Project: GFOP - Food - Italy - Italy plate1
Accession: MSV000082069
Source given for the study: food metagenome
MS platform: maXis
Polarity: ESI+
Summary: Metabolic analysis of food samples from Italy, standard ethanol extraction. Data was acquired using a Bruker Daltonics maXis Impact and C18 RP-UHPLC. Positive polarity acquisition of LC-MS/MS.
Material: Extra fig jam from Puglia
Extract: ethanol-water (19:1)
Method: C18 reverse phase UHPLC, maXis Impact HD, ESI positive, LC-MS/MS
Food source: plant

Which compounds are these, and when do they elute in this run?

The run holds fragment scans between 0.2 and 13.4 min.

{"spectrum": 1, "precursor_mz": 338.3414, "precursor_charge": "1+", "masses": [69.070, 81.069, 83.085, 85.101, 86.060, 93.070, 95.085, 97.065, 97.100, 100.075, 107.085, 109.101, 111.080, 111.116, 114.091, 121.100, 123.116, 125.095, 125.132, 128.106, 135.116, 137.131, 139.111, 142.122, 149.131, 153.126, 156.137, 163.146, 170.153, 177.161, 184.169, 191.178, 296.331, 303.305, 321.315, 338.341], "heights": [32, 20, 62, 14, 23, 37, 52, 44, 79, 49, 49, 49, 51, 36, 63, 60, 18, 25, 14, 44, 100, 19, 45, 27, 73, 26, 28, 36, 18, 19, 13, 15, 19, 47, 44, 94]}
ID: Lipid FA 22:1 amide (C22H43NO, [M+H]+); chains and positions are not fixed. Confidence 0.94. Elutes at 9.7 min.
Peak assignments: 69.070: C5H9+ | 81.069: C6H9+ | 83.085: C6H11+ | 85.101: C6H13+ | 86.060: C4H8NO+ | 93.070: C7H9+ | 95.085: C7H11+ | 97.065: C6H9O+ | 97.100: C7H13+ | 100.075: C5H10NO+ | 107.085: C8H11+ | 109.101: C8H13+ | 111.080: C7H11O+ | 111.116: C8H15+ | 114.091: C6H12NO+ | 121.100: C9H13+ | 123.116: C9H15+ | 125.095: C8H13O+ | 125.132: C9H17+ | 128.106: C7H14NO+ | 135.116: C10H15+ | 137.131: C10H17+ | 139.111: C9H15O+ | 142.122: C8H16NO+ | 149.131: C11H17+ | 153.126: C10H17O+ | 156.137: C9H18NO+ | 163.146: C12H19+ | 170.153: C10H20NO+ | 184.169: C11H22NO+ | 296.331: C20H42N+ loss of C2H2O | 303.305: C22H39+ loss of H2O + NH3 | 321.315: C22H41O+ loss of NH3 | 338.341: C22H44NO+ precursor

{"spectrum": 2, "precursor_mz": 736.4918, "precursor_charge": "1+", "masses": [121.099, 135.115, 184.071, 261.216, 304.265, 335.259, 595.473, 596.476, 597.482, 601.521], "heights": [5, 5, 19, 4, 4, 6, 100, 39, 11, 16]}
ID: The ion is C41H71NO8P+. Class: Glycerophospholipids. Confidence 0.99. Elutes at 9.7 min.
Peak assignments: 121.099: C9H13+ | 184.071: C5H15NO4P+

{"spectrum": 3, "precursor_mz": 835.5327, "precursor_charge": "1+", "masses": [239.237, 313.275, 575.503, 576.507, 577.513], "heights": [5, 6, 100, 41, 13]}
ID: Likely formula C43H79O13P ([M+H]+, ion C43H80O13P+). Confidence 0.94. Elutes at 9.9 min.
Peak assignments: 239.237: C16H31O+ | 575.503: C37H67O4+ | 577.513: C37H69O4+

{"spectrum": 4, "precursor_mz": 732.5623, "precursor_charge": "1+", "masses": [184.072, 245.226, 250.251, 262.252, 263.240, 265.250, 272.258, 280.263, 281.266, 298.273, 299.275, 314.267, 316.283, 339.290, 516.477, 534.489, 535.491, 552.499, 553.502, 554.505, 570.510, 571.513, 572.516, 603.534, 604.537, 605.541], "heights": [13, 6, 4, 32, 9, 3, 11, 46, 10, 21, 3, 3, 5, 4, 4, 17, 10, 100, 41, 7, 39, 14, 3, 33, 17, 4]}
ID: Likely formula C40H77NO10 ([M+H]+, ion C40H78NO10+). Confidence 0.97. Elutes at 9.6 min.
Peak assignments: 184.072: C9H12O4+• | 245.226: C18H29+ | 250.251: C17H32N+ | 262.252: C18H32N+ | 272.258: C16H34NO2+ | 280.263: C18H34NO+ | 298.273: C18H36NO2+ | 316.283: C18H38NO3+ | 552.499: C34H66NO4+ | 603.534: C39H71O4+ | 604.537: C39H72O4+•

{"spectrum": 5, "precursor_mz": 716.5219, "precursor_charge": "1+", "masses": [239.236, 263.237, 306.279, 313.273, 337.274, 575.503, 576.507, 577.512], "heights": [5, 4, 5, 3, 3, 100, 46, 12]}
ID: [M+H]+ of PE 34:2, C39H74NO8P (rule-based lipid annotation). Sum composition; the individual chains are not resolved. Elutes at 9.6 min.
Peak assignments: 239.236: C16H31O+ | 306.279: C20H36NO+ | 575.503: C37H67O4+

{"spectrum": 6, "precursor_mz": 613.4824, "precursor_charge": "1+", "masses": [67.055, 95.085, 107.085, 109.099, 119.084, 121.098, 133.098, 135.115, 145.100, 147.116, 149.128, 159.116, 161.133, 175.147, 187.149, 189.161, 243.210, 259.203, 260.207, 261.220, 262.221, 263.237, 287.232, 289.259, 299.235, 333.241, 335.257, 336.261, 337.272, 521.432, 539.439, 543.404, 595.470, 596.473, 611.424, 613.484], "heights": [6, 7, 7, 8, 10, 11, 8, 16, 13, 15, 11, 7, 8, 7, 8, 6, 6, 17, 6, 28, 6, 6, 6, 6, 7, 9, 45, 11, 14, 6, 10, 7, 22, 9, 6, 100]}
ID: Likely formula C39H64O5 ([M+H]+, ion C39H65O5+). Class: Glycerolipids. Confidence 0.93. Elutes at 10.1 min.
Peak assignments: 95.085: C7H11+ | 107.085: C8H11+ | 119.084: C9H11+ | 135.115: C10H15+ | 145.100: C11H13+ | 147.116: C11H15+ | 159.116: C12H15+ | 175.147: C13H19+ | 243.210: C18H27+ | 259.203: C18H27O+ | 261.220: C18H29O+ | 263.237: C18H31O+ | 299.235: C21H31O+ | 333.241: C21H33O3+ | 335.257: C21H35O3+ | 337.272: C21H37O3+ | 521.432: C36H57O2+ loss of C3H8O3 | 539.439: C36H59O3+ loss of C3H6O2 | 543.404: C34H55O5+ loss of C5H10 | 595.470: C39H63O4+ loss of H2O | 613.484: C39H65O5+ precursor

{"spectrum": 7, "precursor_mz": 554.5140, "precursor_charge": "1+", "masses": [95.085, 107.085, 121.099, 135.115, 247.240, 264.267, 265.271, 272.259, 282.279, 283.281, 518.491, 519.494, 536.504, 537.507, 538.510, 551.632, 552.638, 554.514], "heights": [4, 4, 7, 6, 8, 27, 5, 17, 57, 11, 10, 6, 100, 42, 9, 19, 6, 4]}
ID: Likely formula C34H67NO4 ([M+H]+, ion C34H68NO4+). Class: Sphingolipids. Confidence 0.99. Elutes at 10.8 min.
Peak assignments: 121.099: C9H13+ | 135.115: C10H15+ | 247.240: C18H31+ | 264.267: C18H34N+ | 272.259: C16H34NO2+ | 282.279: C18H36NO+ | 518.491: C34H64NO2+ loss of 2 H2O | 536.504: C34H66NO3+ loss of H2O | 554.514: C34H68NO4+ precursor

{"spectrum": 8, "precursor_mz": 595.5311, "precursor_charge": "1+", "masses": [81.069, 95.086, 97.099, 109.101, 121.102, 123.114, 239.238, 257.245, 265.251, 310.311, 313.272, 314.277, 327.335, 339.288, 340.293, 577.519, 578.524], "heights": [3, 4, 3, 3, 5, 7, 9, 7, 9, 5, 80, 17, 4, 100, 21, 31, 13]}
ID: Tentative composition C37H71O5+. Elutes at 11.0 min.
Peak assignments: 95.086: C7H11+ | 257.245: C16H33O2+ | 265.251: C18H33O+ | 313.272: C19H37O3+ | 339.288: C21H39O3+ | 577.519: C37H69O4+ loss of H2O

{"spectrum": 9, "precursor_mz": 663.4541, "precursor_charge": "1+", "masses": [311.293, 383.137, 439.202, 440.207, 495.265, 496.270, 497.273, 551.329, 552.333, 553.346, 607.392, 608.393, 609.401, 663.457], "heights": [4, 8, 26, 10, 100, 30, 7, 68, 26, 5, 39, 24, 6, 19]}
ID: Tris(2,4-di-tert-butylphenyl)phosphate, C42H63O4P, [M+H]+, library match (level 2). SMILES CC(C)(C)c1ccc(OP(=O)(Oc2ccc(C(C)(C)C)cc2C(C)(C)C)Oc2ccc(C(C)(C)C)cc2C(C)(C)C)c(C(C)(C)C)c1. Elutes at 11.8 min.
Peak assignments: 383.137: C22H24O4P+ | 439.202: C26H32O4P+ | 495.265: C30H40O4P+ | 551.329: C34H48O4P+ | 608.393: C38H57O4P+• | 609.401: C38H58O4P+ loss of C4H6 | 663.457: C42H64O4P+ precursor

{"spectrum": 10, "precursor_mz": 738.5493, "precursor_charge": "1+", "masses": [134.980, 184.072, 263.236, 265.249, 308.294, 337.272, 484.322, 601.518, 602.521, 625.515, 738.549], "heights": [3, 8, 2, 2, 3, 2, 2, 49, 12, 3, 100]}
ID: Lipid HexCer 34:1;O3 (C40H77NO9, [M+Na]+); chains and positions are not fixed. Another ion of the same compound would help confirm this. Confidence 0.90. Elutes at 10.1 min.
Peak assignments: 263.236: C18H31O+ | 265.249: C16H34NaO+ | 308.294: C20H38NO+ | 601.518: C39H69O4+ | 738.549: C40H77NNaO9+ precursor

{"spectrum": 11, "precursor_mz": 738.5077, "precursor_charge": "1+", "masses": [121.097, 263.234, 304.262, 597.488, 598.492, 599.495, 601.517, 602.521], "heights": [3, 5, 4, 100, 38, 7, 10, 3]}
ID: Level 3: PE 36:5 | C41H72NO8P | [M+H]+. Elutes at 10.2 min.
Peak assignments: 263.234: C18H31O+ | 597.488: C39H65O4+ | 601.517: C39H69O4+

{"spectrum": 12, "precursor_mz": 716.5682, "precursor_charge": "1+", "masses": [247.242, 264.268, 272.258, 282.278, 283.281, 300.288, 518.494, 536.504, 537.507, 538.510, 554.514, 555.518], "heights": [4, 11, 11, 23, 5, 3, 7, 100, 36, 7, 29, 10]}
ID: The ion is C40H78NO9+. Confidence 0.99. Elutes at 10.1 min.
Peak assignments: 247.242: C18H31+ | 264.268: C18H34N+ | 272.258: C16H34NO2+ | 282.278: C18H36NO+ | 518.494: C34H64NO2+ | 536.504: C34H66NO3+ | 554.514: C34H68NO4+

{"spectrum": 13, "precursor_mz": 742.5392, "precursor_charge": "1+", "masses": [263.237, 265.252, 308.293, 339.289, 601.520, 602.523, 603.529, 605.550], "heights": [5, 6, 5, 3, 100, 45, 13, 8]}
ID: Level 3: PE 36:3 | C41H76NO8P | [M+H]+. Elutes at 9.7 min.
Peak assignments: 265.252: C18H33O+ | 308.293: C20H38NO+ | 605.550: C39H73O4+

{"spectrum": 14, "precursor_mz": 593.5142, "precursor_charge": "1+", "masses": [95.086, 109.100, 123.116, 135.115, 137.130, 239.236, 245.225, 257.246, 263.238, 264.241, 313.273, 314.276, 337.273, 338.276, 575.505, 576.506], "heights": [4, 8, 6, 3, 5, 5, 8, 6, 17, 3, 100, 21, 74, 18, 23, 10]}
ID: Likely formula C37H68O5 ([M+H]+, ion C37H69O5+). Class: Glycerolipids. Confidence 1.00. Elutes at 10.6 min.
Peak assignments: 109.100: C8H13+ | 123.116: C9H15+ | 239.236: C16H31O+ | 245.225: C18H29+ | 257.246: C16H33O2+ | 313.273: C19H37O3+ | 337.273: C21H37O3+
